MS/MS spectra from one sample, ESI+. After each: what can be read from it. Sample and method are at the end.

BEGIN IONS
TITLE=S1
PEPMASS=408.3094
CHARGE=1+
81.0697 14 C6H9+
93.0696 10 C7H9+
95.0853 12 C7H11+
105.0696 15 C8H9+
107.0852 11 C8H11+
119.0852 13 C9H11+
131.0854 8 C10H11+
133.1008 10 C10H13+
145.1009 11 C11H13+
147.1163 7 C11H15+
157.1004 7 C12H13+
159.1165 11 C12H15+
185.1325 7 C14H17+
199.1478 8 C15H19+
213.1632 12 C16H21+
354.2492 9
355.2618 100 C24H35O2+ (2 H2O + NH3 lost)
373.2725 45 C24H37O3+ (H2O + NH3 lost)
END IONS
The ion is C24H42NO4+. Likely class: Steroids and steroid derivatives. tR 347 s.
Structure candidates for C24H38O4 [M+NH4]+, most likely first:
  Apocholic acid, CC(CCC(=O)O)C1CCC2=C3CCC4CC(O)CCC4(C)C3CC(O)C21C (0.37)
  7alpha-hydroxy-3-oxo-5beta-cholan-24-oate, CC(CCC(=O)O)C1CCC2C3C(O)CC4CC(=O)CCC4(C)C3CCC12C (0.07)
  not listed (0.56)

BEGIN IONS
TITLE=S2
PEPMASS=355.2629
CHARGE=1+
55.0544 8 C4H7+
81.0697 17 C6H9+
91.0539 10 C7H7+
93.0697 13 C7H9+
95.0853 17 C7H11+
105.0697 14 C8H9+
107.0853 15 C8H11+
119.0854 14 C9H11+
121.1011 8 C9H13+
131.0852 8 C10H11+
133.1003 11 C10H13+
145.1011 16 C11H13+
147.1165 8 C11H15+
159.1164 12 C12H15+
171.1165 7 C13H15+
173.1322 7 C13H17+
213.1634 10 C16H21+
355.2624 100 precursor
END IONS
The ion is C24H35O2+. Likely class: Steroids and steroid derivatives. Possibly formed in the source. tR 347 s.

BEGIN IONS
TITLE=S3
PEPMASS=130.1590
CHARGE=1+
57.0700 9 C4H9+ (C4H11N lost)
74.0962 12 C4H12N+ (C4H8 lost)
88.1119 60 C5H14N+ (C3H6 lost)
130.1588 100 precursor
END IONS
The ion is C8H20N+. Likely class: Organonitrogen compounds. tR 348 s.

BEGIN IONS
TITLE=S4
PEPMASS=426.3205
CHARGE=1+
55.0544 6 C4H7+
67.0541 5 C5H7+
81.0696 11 C6H9+
91.0540 5 C7H7+
93.0698 7 C7H9+
95.0854 11 C7H11+
105.0697 10 C8H9+
107.0854 11 C8H11+
119.0853 9 C9H11+
121.1009 5 C9H13+
133.1011 11 C10H13+
145.1007 9 C11H13+
147.1166 6 C11H15+
159.1167 9 C12H15+
213.1631 6 C16H21+
337.2514 5 C24H33O+ (H11NO4 lost)
355.2619 100 C24H35O2+ (H9NO3 lost)
373.2723 58 C24H37O3+ (2 H2O + NH3 lost)
END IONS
Level 2: cholic acid | C24H40O5 | [M+NH4]+ | CC(CCC(=O)O)C1CCC2C3C(O)CC4CC(O)CCC4(C)C3CC(O)C12C. tR 348 s.

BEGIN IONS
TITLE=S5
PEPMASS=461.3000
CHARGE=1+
69.0698 22 C5H9+
70.0650 15 C4H8N+
81.0697 12 C6H9+
83.0490 10 C5H7O+
84.0806 100 C5H10N+
86.0963 8 C5H12N+
95.0850 10 C7H11+
105.0695 11 C8H9+
116.0702 12 C5H10NO2+
128.0703 10 C6H10NO2+
130.0861 17 C6H12NO2+
274.1412 26
337.1740 27 C17H25N2O5+
375.2241 13
393.2372 42 C21H33N2O5+ (C5H8 lost)
405.2346 8
443.2894 11 C26H39N2O4+ (H2O lost)
461.3029 21 precursor
END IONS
The ion is C26H41N2O5+. tR 350 s.

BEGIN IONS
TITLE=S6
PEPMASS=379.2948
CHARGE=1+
55.0544 13 C4H7+
67.0541 32 C5H7+
69.0697 10 C5H9+
72.0806 67 C4H10N+
79.0541 12 C6H7+
81.0696 28 C6H9+
91.0540 13 C7H7+
93.0696 15 C7H9+
95.0853 13 C7H11+
109.1006 11 C8H13+
119.0856 12 C9H11+
143.0854 9 C11H11+
147.0803 17 C10H11O+
163.0752 10 C10H11O2+
245.1883 10 C17H25O+
344.2565 18 C22H34NO2+ (H2O + NH3 lost)
361.2832 100 C22H37N2O2+ (H2O lost)
379.2937 76 precursor
END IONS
Likely formula C22H38N2O3 ([M+H]+, ion C22H39N2O3+). tR 350 s.

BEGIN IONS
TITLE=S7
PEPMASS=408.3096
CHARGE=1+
67.0541 7 C5H7+
81.0696 10 C6H9+
93.0696 12 C7H9+
95.0852 10 C7H11+
105.0696 13 C8H9+
107.0851 11 C8H11+
119.0852 12 C9H11+
133.1007 10 C10H13+
143.0854 6 C11H11+
145.1008 12 C11H13+
147.1165 8 C11H15+
157.1010 7 C12H13+
159.1167 11 C12H15+
199.1478 7 C15H19+
213.1635 9 C16H21+
355.2619 100 C24H35O2+ (2 H2O + NH3 lost)
373.2722 46 C24H37O3+ (H2O + NH3 lost)
408.3146 7 precursor
END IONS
The ion is C24H42NO4+. Likely class: Steroids and steroid derivatives. tR 351 s.
Structure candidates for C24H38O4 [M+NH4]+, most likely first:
  Apocholic acid, CC(CCC(=O)O)C1CCC2=C3CCC4CC(O)CCC4(C)C3CC(O)C21C (0.37)
  7alpha-hydroxy-3-oxo-5beta-cholan-24-oate, CC(CCC(=O)O)C1CCC2C3C(O)CC4CC(=O)CCC4(C)C3CCC12C (0.07)
  not listed (0.56)

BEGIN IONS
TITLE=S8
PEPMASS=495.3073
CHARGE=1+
55.0544 7 C4H7+
57.0337 14 C3H5O+
57.0700 6 C4H9+
60.0808 15
67.0542 11 C5H7+
69.0698 7 C5H9+
81.0697 20 C6H9+
85.0282 75 C4H5O2+
86.0963 10
95.0853 15 C7H11+
98.9839 100
104.1067 29
109.1011 8 C8H13+
123.0439 36 C7H7O2+
155.0101 86
173.0202 15 C8H6NaO3+
184.0729 12 C9H12O4+•
229.0466 15 C11H10NaO4+
END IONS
The ion is C29H44NaO5+. This ion alone may not settle the call. tR 353 s.

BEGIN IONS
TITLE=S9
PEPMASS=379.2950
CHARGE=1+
55.0544 13 C4H7+
57.0700 12 C4H9+
67.0542 37 C5H7+
69.0697 18 C5H9+
72.0806 54 C4H10N+
79.0539 14 C6H7+
81.0696 34 C6H9+
91.0539 14 C7H7+
93.0696 15 C7H9+
95.0853 15 C7H11+
105.0693 14 C8H9+
119.0850 13 C9H11+
163.0747 8 C10H11O2+
175.0749 12 C11H11O2+
239.0901 9
344.2576 26 C22H34NO2+ (H2O + NH3 lost)
361.2833 100 C22H37N2O2+ (H2O lost)
379.2944 89 precursor
END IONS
Likely formula C22H38N2O3 ([M+H]+, ion C22H39N2O3+). tR 354 s.

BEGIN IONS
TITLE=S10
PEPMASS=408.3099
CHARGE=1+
79.0540 6 C6H7+
81.0697 12 C6H9+
93.0696 12 C7H9+
95.0854 13 C7H11+
105.0698 13 C8H9+
107.0853 10 C8H11+
119.0853 12 C9H11+
121.1013 7 C9H13+
131.0853 7 C10H11+
133.1008 8 C10H13+
143.0853 6 C11H11+
145.1007 10 C11H13+
147.1165 6 C11H15+
159.1164 10 C12H15+
171.1163 6 C13H15+
213.1640 9 C16H21+
355.2620 100 C24H35O2+ (2 H2O + NH3 lost)
373.2723 43 C24H37O3+ (H2O + NH3 lost)
END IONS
The ion is C24H42NO4+. Likely class: Steroids and steroid derivatives. tR 355 s.
Structure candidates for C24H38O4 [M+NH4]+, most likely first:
  Apocholic acid, CC(CCC(=O)O)C1CCC2=C3CCC4CC(O)CCC4(C)C3CC(O)C21C (0.37)
  7alpha-hydroxy-3-oxo-5beta-cholan-24-oate, CC(CCC(=O)O)C1CCC2C3C(O)CC4CC(=O)CCC4(C)C3CCC12C (0.07)
  not listed (0.56)

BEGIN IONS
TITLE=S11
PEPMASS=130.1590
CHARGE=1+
57.0700 9 C4H9+ (C4H11N lost)
74.0962 10 C4H12N+ (C4H8 lost)
88.1119 57 C5H14N+ (C3H6 lost)
130.1587 100 precursor
END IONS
The ion is C8H20N+. Likely class: Organonitrogen compounds. tR 355 s.

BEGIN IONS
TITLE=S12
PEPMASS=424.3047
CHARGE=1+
81.0697 6 C6H9+
93.0699 7 C7H9+
95.0853 7 C7H11+
105.0697 5 C8H9+
107.0850 9 C8H11+
119.0854 9 C9H11+
131.0853 6 C10H11+
133.1010 5 C10H13+
145.1006 9 C11H13+
157.1010 8 C12H13+
159.1161 9 C12H15+
183.1168 5 C14H15+
211.1470 6 C16H19+
335.2363 11 C24H31O+ (H11NO4 lost)
353.2466 35 C24H33O2+ (H9NO3 lost)
371.2567 100 C24H35O3+ (2 H2O + NH3 lost)
389.2701 7
424.3050 13 precursor
END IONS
Putatively 3-Dehydrocholic acid (C24H38O5, [M+NH4]+): CC(CCC(=O)O)C1CCC2C3C(O)CC4CC(=O)CCC4(C)C3CC(O)C12C No standard was run, so an isomer is possible. Belongs to Lipids and lipid-like molecules / Steroids and steroid derivatives. tR 358 s.

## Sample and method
Source: Mus musculus
Instrument: Q Exactive
Study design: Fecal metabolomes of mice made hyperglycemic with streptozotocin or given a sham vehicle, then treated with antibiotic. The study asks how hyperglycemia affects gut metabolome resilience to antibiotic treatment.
Method: Q Exactive
Material: feces
Strain: C57BL/6J
Project: Hyperglycemic Gut Antibiotic Resilience
